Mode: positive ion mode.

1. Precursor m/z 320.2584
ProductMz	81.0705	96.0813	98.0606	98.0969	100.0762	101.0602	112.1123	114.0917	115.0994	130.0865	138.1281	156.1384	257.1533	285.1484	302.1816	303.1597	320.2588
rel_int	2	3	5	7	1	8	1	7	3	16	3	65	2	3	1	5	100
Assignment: Ion C20H34NO2+, likely [M+H]+ of C20H33NO2; structure open. Likely class: Benzene and substituted derivatives. Estimated probability 0.83. tR 8.5 min.
Assigned peaks: 320.2588 = C20H34NO2+ precursor; 156.1384 = C9H18NO+; 138.1281 = C9H16N+; 130.0865 = C6H12NO2+; 114.0917 = C6H12NO+; 101.0602 = C5H9O2+; 98.0969 = C6H12N+; 98.0606 = C5H8NO+; 96.0813 = C6H10N+

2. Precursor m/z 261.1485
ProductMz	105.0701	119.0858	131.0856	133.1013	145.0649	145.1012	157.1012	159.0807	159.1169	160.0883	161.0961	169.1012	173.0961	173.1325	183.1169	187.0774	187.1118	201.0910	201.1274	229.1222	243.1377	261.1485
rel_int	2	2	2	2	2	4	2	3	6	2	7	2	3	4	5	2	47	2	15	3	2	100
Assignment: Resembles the [M+H]+ spectrum of Leucodin (CC1=C2C(=O)CC(C)=C2C2OC(=O)C(C)C2CC1, m/z 247.1329); the precursor differs by +CH2. So [M+H]+ of C16H20O3. Treat the relationship as a lead only. tR 8.6 min.
Assigned peaks: 261.1485 = C16H21O3+ precursor; 243.1377 = C16H19O2+ (H2O lost); 229.1222 = C15H17O2+ (CH4O lost); 201.1274 = C14H17O+ (C2H4O2 lost); 187.1118 = C13H15O+ (C3H6O2 lost); 183.1169 = C14H15+ (C2H6O3 lost); 173.1325 = C13H17+ (C3H4O3 lost); 173.0961 = C12H13O+ (C4H8O2 lost); 169.1012 = C13H13+ (C3H8O3 lost); 161.0961 = C11H13O+; 159.1169 = C12H15+; 159.0807 = C11H11O+; 157.1012 = C12H13+; 145.0649 = C10H9O+; 131.0856 = C10H11+; 119.0858 = C9H11+; 105.0701 = C8H9+

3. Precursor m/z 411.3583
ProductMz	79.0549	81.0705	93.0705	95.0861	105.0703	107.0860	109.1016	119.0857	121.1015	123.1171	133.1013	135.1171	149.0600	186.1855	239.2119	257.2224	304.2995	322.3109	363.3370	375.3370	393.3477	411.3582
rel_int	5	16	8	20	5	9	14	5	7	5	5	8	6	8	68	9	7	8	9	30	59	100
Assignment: The ion is C24H47N2O3+. Estimated probability 0.97. tR 8.7 min.
Assigned peaks: 411.3582 = C24H47N2O3+ precursor; 393.3477 = C24H45N2O2+ (H2O lost); 375.3370 = C24H43N2O+ (2 H2O lost); 363.3370 = C23H43N2O+ (CH4O2 lost); 322.3109 = C21H40NO+ (C3H7NO2 lost); 257.2224 = C14H29N2O2+; 239.2119 = C14H27N2O+; 186.1855 = C11H24NO+; 149.0600 = C9H9O2+; 135.1171 = C10H15+; 123.1171 = C9H15+; 119.0857 = C9H11+; 109.1016 = C8H13+; 107.0860 = C8H11+; 105.0703 = C8H9+; 95.0861 = C7H11+; 93.0705 = C7H9+; 81.0705 = C6H9+; 79.0549 = C6H7+

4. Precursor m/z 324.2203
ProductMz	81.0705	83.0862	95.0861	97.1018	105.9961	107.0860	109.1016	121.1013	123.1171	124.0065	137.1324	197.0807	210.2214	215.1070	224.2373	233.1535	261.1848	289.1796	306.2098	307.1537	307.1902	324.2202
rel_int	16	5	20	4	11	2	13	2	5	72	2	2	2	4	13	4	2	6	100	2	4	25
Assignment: Ion C15H34NO4S+, likely [M+H]+ of C15H33NO4S; structure open. Likely class: Organic sulfonic acids and derivatives. Estimated probability 0.97. tR 8.9 min.
Assigned peaks: 324.2202 = C15H34NO4S+ precursor; 306.2098 = C15H32NO3S+ (H2O lost); 224.2373 = C15H30N+ (H4O4S lost); 124.0065 = C2H6NO3S+; 123.1171 = C9H15+; 109.1016 = C8H13+; 105.9961 = C2H4NO2S+; 97.1018 = C7H13+; 95.0861 = C7H11+; 83.0862 = C6H11+; 81.0705 = C6H9+
Chance of each structure for C15H33NO4S [M+H]+: CCCCCCCCCCCCC(O)C(N)CS(=O)(=O)O (in silico) 0.13; CC(C)CCCCCCCCCC(O)C(N)CS(=O)(=O)O (in silico) 0.03; not listed 0.84

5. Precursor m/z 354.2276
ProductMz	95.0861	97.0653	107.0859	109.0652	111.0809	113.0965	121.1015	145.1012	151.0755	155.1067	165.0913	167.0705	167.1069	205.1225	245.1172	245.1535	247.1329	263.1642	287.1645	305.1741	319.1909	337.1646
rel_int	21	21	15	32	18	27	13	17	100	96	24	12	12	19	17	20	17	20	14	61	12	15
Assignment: Ion C19H32NO5+, likely [M+NH4]+ of C19H28O5; structure open. Estimated probability 0.98. tR 9.0 min.
Assigned peaks: 319.1909 = C19H27O4+ (H2O + NH3 lost); 287.1645 = C18H23O3+ (CH9NO2 lost); 263.1642 = C16H23O3+ (C3H9NO2 lost); 245.1535 = C16H21O2+; 205.1225 = C13H17O2+; 167.1069 = C10H15O2+; 167.0705 = C9H11O3+; 165.0913 = C10H13O2+; 155.1067 = C9H15O2+; 151.0755 = C9H11O2+; 113.0965 = C7H13O+; 111.0809 = C7H11O+; 109.0652 = C7H9O+; 107.0859 = C8H11+; 97.0653 = C6H9O+; 95.0861 = C7H11+

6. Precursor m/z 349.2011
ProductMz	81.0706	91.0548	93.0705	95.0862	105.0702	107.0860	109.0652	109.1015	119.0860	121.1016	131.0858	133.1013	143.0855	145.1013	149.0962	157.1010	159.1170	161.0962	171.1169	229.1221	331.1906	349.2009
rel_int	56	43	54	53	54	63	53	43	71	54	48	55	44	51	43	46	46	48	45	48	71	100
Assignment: Level 3: related to the [M+H]+ ion of 4-Androsten-11beta-ol-3,17-dione, CC12CC(O)C3C(CCC4=CC(=O)CCC43C)C1CCC2=O, with +CH2O2 (+46.0055 Da). Formula C20H28O5, [M+H]+. Treat the relationship as a lead only. tR 9.1 min.
Assigned peaks: 349.2009 = C20H29O5+ precursor; 229.1221 = C15H17O2+; 171.1169 = C13H15+; 161.0962 = C11H13O+; 159.1170 = C12H15+; 157.1010 = C12H13+; 149.0962 = C10H13O+; 143.0855 = C11H11+; 131.0858 = C10H11+; 119.0860 = C9H11+; 109.1015 = C8H13+; 109.0652 = C7H9O+; 107.0860 = C8H11+; 105.0702 = C8H9+; 95.0862 = C7H11+; 93.0705 = C7H9+; 91.0548 = C7H7+; 81.0706 = C6H9+

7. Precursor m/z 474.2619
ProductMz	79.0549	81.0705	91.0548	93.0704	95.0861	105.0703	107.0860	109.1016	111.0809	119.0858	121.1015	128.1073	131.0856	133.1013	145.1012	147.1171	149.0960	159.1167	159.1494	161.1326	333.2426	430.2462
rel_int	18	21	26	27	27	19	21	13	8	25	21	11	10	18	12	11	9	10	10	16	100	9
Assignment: lysophosphatidylethanolamine; LPE 18:4; C23H40NO7P; [M+H]+. tR 9.4 min.
Assigned peaks: 333.2426 = C21H33O3+; 161.1326 = C12H17+; 159.1167 = C12H15+; 149.0960 = C10H13O+; 147.1171 = C11H15+; 131.0856 = C10H11+; 128.1073 = C7H14NO+; 119.0858 = C9H11+; 111.0809 = C7H11O+; 109.1016 = C8H13+; 107.0860 = C8H11+; 105.0703 = C8H9+; 95.0861 = C7H11+; 93.0704 = C7H9+; 91.0548 = C7H7+; 81.0705 = C6H9+; 79.0549 = C6H7+

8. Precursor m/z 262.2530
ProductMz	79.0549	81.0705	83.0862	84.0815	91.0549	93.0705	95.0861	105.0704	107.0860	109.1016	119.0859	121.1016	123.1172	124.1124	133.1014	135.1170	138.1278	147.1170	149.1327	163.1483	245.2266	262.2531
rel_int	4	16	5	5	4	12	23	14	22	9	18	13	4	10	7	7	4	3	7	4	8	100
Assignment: The ion is C18H32N+. Estimated probability 1.00. tR 9.4 min.
Assigned peaks: 262.2531 = C18H32N+ precursor; 245.2266 = C18H29+ (NH3 lost); 163.1483 = C12H19+ (C6H13N lost); 149.1327 = C11H17+; 147.1170 = C11H15+; 138.1278 = C9H16N+; 135.1170 = C10H15+; 124.1124 = C8H14N+; 123.1172 = C9H15+; 119.0859 = C9H11+; 109.1016 = C8H13+; 107.0860 = C8H11+; 105.0704 = C8H9+; 95.0861 = C7H11+; 93.0705 = C7H9+; 91.0549 = C7H7+; 84.0815 = C5H10N+; 83.0862 = C6H11+; 81.0705 = C6H9+; 79.0549 = C6H7+

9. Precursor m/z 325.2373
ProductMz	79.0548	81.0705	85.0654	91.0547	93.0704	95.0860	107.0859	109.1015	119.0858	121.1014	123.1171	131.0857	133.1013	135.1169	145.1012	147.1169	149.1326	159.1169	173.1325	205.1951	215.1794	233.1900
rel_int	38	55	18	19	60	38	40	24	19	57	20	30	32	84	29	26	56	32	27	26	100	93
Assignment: The ion is C19H33O4+. Estimated probability 1.00. tR 9.6 min.
Assigned peaks: 233.1900 = C16H25O+ (C3H8O3 lost); 215.1794 = C16H23+; 205.1951 = C15H25+; 173.1325 = C13H17+; 159.1169 = C12H15+; 149.1326 = C11H17+; 147.1169 = C11H15+; 135.1169 = C10H15+; 131.0857 = C10H11+; 123.1171 = C9H15+; 119.0858 = C9H11+; 109.1015 = C8H13+; 107.0859 = C8H11+; 95.0860 = C7H11+; 93.0704 = C7H9+; 91.0547 = C7H7+; 85.0654 = C5H9O+; 81.0705 = C6H9+; 79.0548 = C6H7+

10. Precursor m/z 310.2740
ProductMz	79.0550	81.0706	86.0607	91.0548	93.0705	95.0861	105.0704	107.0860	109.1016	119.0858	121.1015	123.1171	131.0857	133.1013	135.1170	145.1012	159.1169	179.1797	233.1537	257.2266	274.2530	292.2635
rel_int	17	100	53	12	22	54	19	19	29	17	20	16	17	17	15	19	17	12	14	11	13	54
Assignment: The ion is C19H36NO2+. Estimated probability 1.00. tR 9.7 min.
Assigned peaks: 292.2635 = C19H34NO+ (H2O lost); 274.2530 = C19H32N+ (2 H2O lost); 257.2266 = C19H29+ (2 H2O + NH3 lost); 179.1797 = C13H23+; 159.1169 = C12H15+; 135.1170 = C10H15+; 131.0857 = C10H11+; 123.1171 = C9H15+; 119.0858 = C9H11+; 109.1016 = C8H13+; 107.0860 = C8H11+; 105.0704 = C8H9+; 95.0861 = C7H11+; 93.0705 = C7H9+; 91.0548 = C7H7+; 86.0607 = C4H8NO+; 81.0706 = C6H9+; 79.0550 = C6H7+

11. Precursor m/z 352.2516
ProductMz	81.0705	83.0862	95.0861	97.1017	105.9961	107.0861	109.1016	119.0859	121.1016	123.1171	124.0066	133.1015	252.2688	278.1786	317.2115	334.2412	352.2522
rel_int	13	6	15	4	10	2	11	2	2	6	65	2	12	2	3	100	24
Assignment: Ion C17H38NO4S+, likely [M+H]+ of C17H37NO4S; structure open. Likely class: Organic sulfonic acids and derivatives. Estimated probability 0.98. tR 9.8 min.
Assigned peaks: 352.2522 = C17H38NO4S+ precursor; 334.2412 = C17H36NO3S+ (H2O lost); 252.2688 = C17H34N+ (H4O4S lost); 124.0066 = C2H6NO3S+; 123.1171 = C9H15+; 109.1016 = C8H13+; 105.9961 = C2H4NO2S+; 97.1017 = C7H13+; 95.0861 = C7H11+; 83.0862 = C6H11+; 81.0705 = C6H9+
Chance of each structure for C17H37NO4S [M+H]+: Capnine, CC(C)CCCCCCCCCCCC(O)C(N)CS(=O)(=O)O 0.30; CCCCCCCCCCCCCCC(O)C(N)CS(=O)(=O)O (in silico) 0.08; not listed 0.62

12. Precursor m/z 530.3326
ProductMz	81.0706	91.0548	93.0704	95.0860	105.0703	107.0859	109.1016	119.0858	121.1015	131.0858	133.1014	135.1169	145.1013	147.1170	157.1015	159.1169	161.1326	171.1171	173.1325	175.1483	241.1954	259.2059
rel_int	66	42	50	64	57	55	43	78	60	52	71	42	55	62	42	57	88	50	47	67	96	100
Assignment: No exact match. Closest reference: a known compound, C=C1C(OC2OC(CO)C(O)C(O)C2O)CC2C(C)(C)C(O)CCC2(C)C1CCC(C)=CCO ([M+NH4]+ 502.3374), shifted by +27.9949 (+CO). That gives C27H44O9 ([M+NH4]+). The link is tentative. tR 9.9 min.
Assigned peaks: 241.1954 = C18H25+; 175.1483 = C13H19+; 173.1325 = C13H17+; 171.1171 = C13H15+; 161.1326 = C12H17+; 159.1169 = C12H15+; 157.1015 = C12H13+; 147.1170 = C11H15+; 135.1169 = C10H15+; 131.0858 = C10H11+; 119.0858 = C9H11+; 109.1016 = C8H13+; 107.0859 = C8H11+; 105.0703 = C8H9+; 95.0860 = C7H11+; 93.0704 = C7H9+; 91.0548 = C7H7+; 81.0706 = C6H9+

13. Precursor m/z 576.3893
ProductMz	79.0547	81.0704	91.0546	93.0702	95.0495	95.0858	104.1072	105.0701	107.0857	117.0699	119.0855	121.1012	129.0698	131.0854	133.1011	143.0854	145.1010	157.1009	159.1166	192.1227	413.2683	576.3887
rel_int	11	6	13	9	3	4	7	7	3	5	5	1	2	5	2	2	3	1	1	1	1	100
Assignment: The ion is C33H54NO7+. Estimated probability 0.99. tR 10.2 min.
Assigned peaks: 576.3887 = C33H54NO7+ precursor; 192.1227 = C8H18NO4+; 159.1166 = C12H15+; 157.1009 = C12H13+; 143.0854 = C11H11+; 131.0854 = C10H11+; 129.0698 = C10H9+; 119.0855 = C9H11+; 117.0699 = C9H9+; 107.0857 = C8H11+; 105.0701 = C8H9+; 104.1072 = C5H14NO+; 95.0858 = C7H11+; 95.0495 = C6H7O+; 93.0702 = C7H9+; 91.0546 = C7H7+; 81.0704 = C6H9+; 79.0547 = C6H7+

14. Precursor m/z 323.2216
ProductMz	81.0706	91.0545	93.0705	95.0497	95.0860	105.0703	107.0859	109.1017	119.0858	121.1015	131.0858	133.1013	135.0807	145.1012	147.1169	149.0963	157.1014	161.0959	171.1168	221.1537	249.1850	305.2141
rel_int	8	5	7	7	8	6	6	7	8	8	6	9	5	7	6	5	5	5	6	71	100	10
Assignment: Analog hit: Walleminone | C=C1CC(O)C(O)C(C)C(=O)CC2C1CC2(C)C | [M+H-H2O]+ | delta +88.0524 | +C4H8O2. That gives C19H31O4+. The formula is firmer than the structure. tR 10.3 min.
Assigned peaks: 249.1850 = C16H25O2+ (C3H6O2 lost); 221.1537 = C14H21O2+; 171.1168 = C13H15+; 161.0959 = C11H13O+; 157.1014 = C12H13+; 147.1169 = C11H15+; 135.0807 = C9H11O+; 131.0858 = C10H11+; 119.0858 = C9H11+; 109.1017 = C8H13+; 107.0859 = C8H11+; 105.0703 = C8H9+; 95.0860 = C7H11+; 93.0705 = C7H9+; 91.0545 = C7H7+; 81.0706 = C6H9+

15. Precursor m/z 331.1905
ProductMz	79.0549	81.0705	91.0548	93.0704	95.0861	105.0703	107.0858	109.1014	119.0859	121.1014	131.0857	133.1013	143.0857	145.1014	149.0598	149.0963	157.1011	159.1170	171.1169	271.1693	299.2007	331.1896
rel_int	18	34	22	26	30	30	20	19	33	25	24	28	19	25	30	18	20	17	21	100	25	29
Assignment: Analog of 4-Androsten-11beta-ol-3,17-dione (CC12CC(O)C3C(CCC4=CC(=O)CCC43C)C1CCC2=O); mass difference +27.9949, +CO. Likely C20H26O4, observed as [M+H]+. Treat the relationship as a lead only. tR 10.4 min.
Assigned peaks: 331.1896 = C20H27O4+ precursor; 171.1169 = C13H15+; 159.1170 = C12H15+; 157.1011 = C12H13+; 149.0963 = C10H13O+; 149.0598 = C9H9O2+; 143.0857 = C11H11+; 131.0857 = C10H11+; 119.0859 = C9H11+; 109.1014 = C8H13+; 107.0858 = C8H11+; 105.0703 = C8H9+; 95.0861 = C7H11+; 93.0704 = C7H9+; 91.0548 = C7H7+; 81.0705 = C6H9+; 79.0549 = C6H7+

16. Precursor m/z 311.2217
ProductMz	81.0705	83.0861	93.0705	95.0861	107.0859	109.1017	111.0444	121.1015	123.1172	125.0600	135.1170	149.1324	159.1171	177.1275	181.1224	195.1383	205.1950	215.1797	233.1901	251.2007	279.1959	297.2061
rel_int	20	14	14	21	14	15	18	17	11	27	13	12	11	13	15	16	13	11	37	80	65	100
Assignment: The ion is C18H31O4+. Estimated probability 0.99. tR 10.5 min.
Assigned peaks: 297.2061 = C17H29O4+ (CH2 lost); 279.1959 = C17H27O3+ (CH4O lost); 251.2007 = C16H27O2+ (C2H4O2 lost); 233.1901 = C16H25O+ (C2H6O3 lost); 215.1797 = C16H23+ (C2H8O4 lost); 205.1950 = C15H25+; 195.1383 = C12H19O2+; 181.1224 = C11H17O2+; 177.1275 = C12H17O+; 159.1171 = C12H15+; 149.1324 = C11H17+; 135.1170 = C10H15+; 125.0600 = C7H9O2+; 123.1172 = C9H15+; 111.0444 = C6H7O2+; 109.1017 = C8H13+; 107.0859 = C8H11+; 95.0861 = C7H11+; 93.0705 = C7H9+; 83.0861 = C6H11+; 81.0705 = C6H9+

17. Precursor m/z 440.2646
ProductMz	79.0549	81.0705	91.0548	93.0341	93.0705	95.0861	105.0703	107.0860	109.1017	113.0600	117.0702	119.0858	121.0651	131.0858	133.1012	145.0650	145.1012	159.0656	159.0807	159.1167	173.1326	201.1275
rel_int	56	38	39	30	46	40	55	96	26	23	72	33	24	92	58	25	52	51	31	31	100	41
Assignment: Ion C23H38NO7+, likely [M+NH4]+ of C23H34O7; structure open. Estimated probability 0.99. tR 10.6 min.
Assigned peaks: 201.1275 = C14H17O+; 173.1326 = C13H17+; 159.1167 = C12H15+; 159.0807 = C11H11O+; 159.0656 = C7H11O4+; 145.0650 = C10H9O+; 131.0858 = C10H11+; 121.0651 = C8H9O+; 119.0858 = C9H11+; 117.0702 = C9H9+; 113.0600 = C6H9O2+; 109.1017 = C8H13+; 107.0860 = C8H11+; 105.0703 = C8H9+; 95.0861 = C7H11+; 93.0705 = C7H9+; 93.0341 = C6H5O+; 91.0548 = C7H7+; 81.0705 = C6H9+; 79.0549 = C6H7+

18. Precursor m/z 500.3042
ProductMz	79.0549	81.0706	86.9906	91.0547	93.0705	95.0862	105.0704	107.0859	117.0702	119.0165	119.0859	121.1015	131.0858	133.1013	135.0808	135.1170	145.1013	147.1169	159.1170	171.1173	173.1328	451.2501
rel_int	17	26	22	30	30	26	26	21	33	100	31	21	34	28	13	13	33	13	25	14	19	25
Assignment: Ion C26H46NO6S+, likely [M+NH4]+ of C26H42O6S; structure open. Estimated probability 0.92. tR 10.8 min.
Assigned peaks: 173.1328 = C13H17+; 171.1173 = C13H15+; 159.1170 = C12H15+; 147.1169 = C11H15+; 135.1170 = C10H15+; 135.0808 = C9H11O+; 131.0858 = C10H11+; 119.0859 = C9H11+; 119.0165 = C4H7O2S+; 117.0702 = C9H9+; 107.0859 = C8H11+; 105.0704 = C8H9+; 95.0862 = C7H11+; 93.0705 = C7H9+; 91.0547 = C7H7+; 86.9906 = C3H3OS+; 81.0706 = C6H9+; 79.0549 = C6H7+

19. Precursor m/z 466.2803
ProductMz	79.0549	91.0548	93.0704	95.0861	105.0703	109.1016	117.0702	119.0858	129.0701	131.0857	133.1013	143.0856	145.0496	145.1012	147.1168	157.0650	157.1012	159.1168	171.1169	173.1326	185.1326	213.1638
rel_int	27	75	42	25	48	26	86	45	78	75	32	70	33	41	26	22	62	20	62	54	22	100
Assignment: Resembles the [M+NH4]+ spectrum of Gelomulide O (CC(=O)OC1CC(OC(C)=O)C2(C)C(CCC34OC3C3=C(C)C(=O)OC3CC42)C1(C)C, m/z 450.2486); the precursor differs by +CH4. That gives C25H36O7 ([M+NH4]+). The formula is firmer than the structure. tR 10.8 min.
Assigned peaks: 213.1638 = C16H21+; 185.1326 = C14H17+; 173.1326 = C13H17+; 171.1169 = C13H15+; 159.1168 = C12H15+; 157.1012 = C12H13+; 147.1168 = C11H15+; 143.0856 = C11H11+; 131.0857 = C10H11+; 129.0701 = C10H9+; 119.0858 = C9H11+; 117.0702 = C9H9+; 109.1016 = C8H13+; 105.0703 = C8H9+; 95.0861 = C7H11+; 93.0704 = C7H9+; 91.0548 = C7H7+; 79.0549 = C6H7+

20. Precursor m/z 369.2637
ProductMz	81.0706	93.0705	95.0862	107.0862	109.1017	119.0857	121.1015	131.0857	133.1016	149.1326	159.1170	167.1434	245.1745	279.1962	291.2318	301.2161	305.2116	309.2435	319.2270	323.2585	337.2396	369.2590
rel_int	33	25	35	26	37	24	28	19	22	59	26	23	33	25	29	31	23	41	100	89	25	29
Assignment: The ion is C21H37O5+. Estimated probability 0.94. tR 10.8 min.
Assigned peaks: 323.2585 = C20H35O3+ (CH2O2 lost); 319.2270 = C20H31O3+ (CH6O2 lost); 309.2435 = C19H33O3+ (C2H4O2 lost); 305.2116 = C19H29O3+ (C2H8O2 lost); 301.2161 = C20H29O2+ (CH8O3 lost); 291.2318 = C19H31O2+ (C2H6O3 lost); 279.1962 = C17H27O3+ (C4H10O2 lost); 245.1745 = C13H25O4+; 167.1434 = C11H19O+; 159.1170 = C12H15+; 149.1326 = C11H17+; 131.0857 = C10H11+; 119.0857 = C9H11+; 109.1017 = C8H13+; 107.0862 = C8H11+; 95.0862 = C7H11+; 93.0705 = C7H9+; 81.0706 = C6H9+

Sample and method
Source given for the study: environmental samples
Instrument: Q Exactive
Preparation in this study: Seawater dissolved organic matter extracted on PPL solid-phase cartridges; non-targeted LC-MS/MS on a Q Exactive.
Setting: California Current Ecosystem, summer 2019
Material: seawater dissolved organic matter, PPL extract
Extract: PPL solid-phase extraction
Title: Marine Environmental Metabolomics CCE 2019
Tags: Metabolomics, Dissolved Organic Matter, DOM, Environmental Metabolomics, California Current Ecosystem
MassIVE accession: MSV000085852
